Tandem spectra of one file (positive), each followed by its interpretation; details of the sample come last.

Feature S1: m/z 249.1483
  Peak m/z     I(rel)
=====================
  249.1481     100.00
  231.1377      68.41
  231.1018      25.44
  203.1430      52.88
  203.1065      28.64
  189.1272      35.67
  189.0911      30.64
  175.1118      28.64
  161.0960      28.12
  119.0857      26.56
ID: The ion is C15H21O3+. Eluted at 6.7 min.
Fragment ions: 249.1481 C15H21O3+ (precursor) | 231.1377 C15H19O2+ (loss of H2O) | 203.1430 C14H19O+ (loss of CH2O2) | 203.1065 C13H15O2+ (loss of C2H6O) | 189.1272 C13H17O+ (loss of C2H4O2) | 189.0911 C12H13O2+ (loss of C3H8O) | 175.1118 C12H15O+ (loss of C3H6O2) | 161.0960 C11H13O+ (loss of C4H8O2) | 119.0857 C9H11+ (loss of C6H10O3)

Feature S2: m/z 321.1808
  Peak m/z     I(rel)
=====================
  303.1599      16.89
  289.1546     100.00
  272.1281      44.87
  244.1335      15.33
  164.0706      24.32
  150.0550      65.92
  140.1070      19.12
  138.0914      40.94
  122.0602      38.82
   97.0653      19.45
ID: The ion is C17H25N2O4+. Eluted at 6.7 min.
Fragment ions: 289.1546 C16H21N2O3+ (loss of CH4O) | 272.1281 C16H18NO3+ (loss of CH7NO) | 244.1335 C15H18NO2+ (loss of C2H7NO2) | 164.0706 C9H10NO2+ (loss of C8H15NO2) | 150.0550 C8H8NO2+ (loss of C9H17NO2) | 140.1070 C8H14NO+ (loss of C9H11NO3) | 138.0914 C8H12NO+ (loss of C9H13NO3) | 122.0602 C7H8NO+ (loss of C10H17NO3) | 97.0653 C6H9O+

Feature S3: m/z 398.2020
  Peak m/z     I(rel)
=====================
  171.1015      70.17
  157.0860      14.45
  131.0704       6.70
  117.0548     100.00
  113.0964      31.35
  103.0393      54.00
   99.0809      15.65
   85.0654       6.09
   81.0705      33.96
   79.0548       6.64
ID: The ion is C16H32NO10+. This ion alone may not settle the call. Eluted at 6.7 min.
Fragment ions: 171.1015 C9H15O3+ | 157.0860 C8H13O3+ | 131.0704 C6H11O3+ | 117.0548 C5H9O3+ | 113.0964 C7H13O+ | 103.0393 C4H7O3+ | 99.0809 C6H11O+ | 85.0654 C5H9O+ | 81.0705 C6H9+ | 79.0548 C6H7+

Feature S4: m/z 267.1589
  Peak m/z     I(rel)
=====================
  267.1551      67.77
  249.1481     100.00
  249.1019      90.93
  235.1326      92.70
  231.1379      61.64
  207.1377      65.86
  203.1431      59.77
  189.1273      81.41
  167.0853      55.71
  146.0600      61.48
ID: The ion is C15H23O4+. Eluted at 6.7 min.
Fragment ions: 249.1481 C15H21O3+ (loss of H2O) | 235.1326 C14H19O3+ (loss of CH4O) | 231.1379 C15H19O2+ (loss of 2 H2O) | 207.1377 C13H19O2+ (loss of C2H4O2) | 203.1431 C14H19O+ (loss of CH2O2 + H2O) | 189.1273 C13H17O+ (loss of C2H6O3) | 167.0853 C13H11+ (loss of C2H12O4)

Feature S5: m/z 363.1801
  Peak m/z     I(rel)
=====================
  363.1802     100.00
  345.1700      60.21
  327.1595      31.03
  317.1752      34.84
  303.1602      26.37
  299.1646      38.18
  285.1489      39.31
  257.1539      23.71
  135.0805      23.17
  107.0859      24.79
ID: Ion C20H27O6+, likely [M+H]+ of C20H26O6; structure open. Eluted at 6.7 min.
Fragment ions: 363.1802 C20H27O6+ (precursor) | 345.1700 C20H25O5+ (loss of H2O) | 327.1595 C20H23O4+ (loss of 2 H2O) | 317.1752 C19H25O4+ (loss of CH2O2) | 303.1602 C18H23O4+ (loss of C2H4O2) | 299.1646 C19H23O3+ (loss of CH2O2 + H2O) | 285.1489 C18H21O3+ (loss of C2H6O3) | 257.1539 C17H21O2+ (loss of C3H6O4) | 107.0859 C8H11+

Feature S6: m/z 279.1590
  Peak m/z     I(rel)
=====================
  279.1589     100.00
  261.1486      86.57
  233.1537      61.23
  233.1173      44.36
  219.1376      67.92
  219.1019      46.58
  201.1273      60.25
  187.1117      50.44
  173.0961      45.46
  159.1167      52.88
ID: The ion is C16H23O4+. Eluted at 6.7 min.
Fragment ions: 279.1589 C16H23O4+ (precursor) | 261.1486 C16H21O3+ (loss of H2O) | 233.1537 C15H21O2+ (loss of CH2O2) | 233.1173 C14H17O3+ (loss of C2H6O) | 219.1376 C14H19O2+ (loss of C2H4O2) | 219.1019 C13H15O3+ (loss of C3H8O) | 201.1273 C14H17O+ (loss of C2H6O3) | 187.1117 C13H15O+ (loss of C3H8O3) | 173.0961 C12H13O+ (loss of C4H10O3) | 159.1167 C12H15+ (loss of C4H8O4)

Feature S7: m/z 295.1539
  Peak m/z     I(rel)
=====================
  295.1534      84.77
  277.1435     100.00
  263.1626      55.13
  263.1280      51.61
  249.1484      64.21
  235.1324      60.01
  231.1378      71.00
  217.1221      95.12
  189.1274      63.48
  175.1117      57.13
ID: Ion C16H23O5+, likely [M+H]+ of C16H22O5; structure open. Eluted at 6.8 min.
Fragment ions: 295.1534 C16H23O5+ (precursor) | 277.1435 C16H21O4+ (loss of H2O) | 263.1280 C15H19O4+ (loss of CH4O) | 249.1484 C15H21O3+ (loss of CH2O2) | 235.1324 C14H19O3+ (loss of C2H4O2) | 231.1378 C15H19O2+ (loss of CH2O2 + H2O) | 217.1221 C14H17O2+ (loss of C2H6O3) | 189.1274 C13H17O+ (loss of C3H6O4) | 175.1117 C12H15O+ (loss of C4H8O4)

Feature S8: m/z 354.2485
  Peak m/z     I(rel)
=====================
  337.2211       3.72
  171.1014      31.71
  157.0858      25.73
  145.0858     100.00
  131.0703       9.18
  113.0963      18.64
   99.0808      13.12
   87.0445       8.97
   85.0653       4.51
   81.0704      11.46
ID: Ion C16H36NO7+, likely [M+NH4]+ of C16H32O7; structure open. Eluted at 6.8 min.
Fragment ions: 171.1014 C9H15O3+ (loss of C7H21NO4) | 157.0858 C8H13O3+ (loss of C8H23NO4) | 145.0858 C7H13O3+ | 131.0703 C6H11O3+ | 113.0963 C7H13O+ | 99.0808 C6H11O+ | 87.0445 C4H7O2+ | 85.0653 C5H9O+ | 81.0704 C6H9+

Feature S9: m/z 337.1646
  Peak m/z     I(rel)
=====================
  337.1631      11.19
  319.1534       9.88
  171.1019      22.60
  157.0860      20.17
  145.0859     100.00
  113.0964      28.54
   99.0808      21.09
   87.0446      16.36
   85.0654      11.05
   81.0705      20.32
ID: Ion C18H25O6+, likely [M+H]+ of C18H24O6; structure open. Eluted at 6.8 min.
Fragment ions: 337.1631 C18H25O6+ (precursor) | 319.1534 C18H23O5+ (loss of H2O) | 171.1019 C9H15O3+ (loss of C9H10O3) | 157.0860 C8H13O3+ (loss of C10H12O3) | 145.0859 C7H13O3+ (loss of C11H12O3) | 113.0964 C7H13O+ | 99.0808 C6H11O+ | 87.0446 C4H7O2+ | 85.0654 C5H9O+ | 81.0705 C6H9+

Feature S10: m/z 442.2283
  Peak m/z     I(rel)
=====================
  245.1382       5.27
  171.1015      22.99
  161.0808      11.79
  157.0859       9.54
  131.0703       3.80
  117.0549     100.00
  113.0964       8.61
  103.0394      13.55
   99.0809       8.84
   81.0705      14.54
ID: Ion C18H36NO11+; neutral C18H32O11, RDBE 3; structure open. Eluted at 6.8 min.
Fragment ions: 245.1382 C12H21O5+ (loss of C6H15NO6) | 171.1015 C9H15O3+ | 161.0808 C7H13O4+ | 157.0859 C8H13O3+ | 117.0549 C5H9O3+ | 113.0964 C7H13O+ | 103.0394 C4H7O3+ | 99.0809 C6H11O+ | 81.0705 C6H9+

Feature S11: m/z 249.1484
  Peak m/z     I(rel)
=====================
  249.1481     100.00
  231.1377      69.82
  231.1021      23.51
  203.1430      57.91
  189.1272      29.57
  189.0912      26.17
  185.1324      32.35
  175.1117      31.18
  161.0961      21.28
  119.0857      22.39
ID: The ion is C15H21O3+. Likely class: Prenol lipids. Eluted at 6.8 min.
Fragment ions: 249.1481 C15H21O3+ (precursor) | 231.1377 C15H19O2+ (loss of H2O) | 203.1430 C14H19O+ (loss of CH2O2) | 189.1272 C13H17O+ (loss of C2H4O2) | 189.0912 C12H13O2+ (loss of C3H8O) | 185.1324 C14H17+ (loss of CH2O2 + H2O) | 175.1117 C12H15O+ (loss of C3H6O2) | 161.0961 C11H13O+ (loss of C4H8O2) | 119.0857 C9H11+ (loss of C6H10O3)

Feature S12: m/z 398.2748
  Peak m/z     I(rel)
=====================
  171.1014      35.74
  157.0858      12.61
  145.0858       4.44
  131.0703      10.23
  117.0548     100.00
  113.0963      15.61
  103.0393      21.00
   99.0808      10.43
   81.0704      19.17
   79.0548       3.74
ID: Ion C18H40NO8+, likely [M+NH4]+ of C18H36O8; structure open. Eluted at 6.8 min.
Fragment ions: 171.1014 C9H15O3+ | 157.0858 C8H13O3+ | 145.0858 C7H13O3+ | 131.0703 C6H11O3+ | 117.0548 C5H9O3+ | 113.0963 C7H13O+ | 103.0393 C4H7O3+ | 99.0808 C6H11O+ | 81.0704 C6H9+

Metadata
Source given for the study: environmental samples
Mass spectrometer: Q Exactive
Preparation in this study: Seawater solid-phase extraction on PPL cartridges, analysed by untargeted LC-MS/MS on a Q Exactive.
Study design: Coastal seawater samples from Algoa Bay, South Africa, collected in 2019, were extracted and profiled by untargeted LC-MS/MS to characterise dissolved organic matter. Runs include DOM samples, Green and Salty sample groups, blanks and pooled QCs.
Material: coastal sea water DOM
Extract: PPL solid-phase extraction
Data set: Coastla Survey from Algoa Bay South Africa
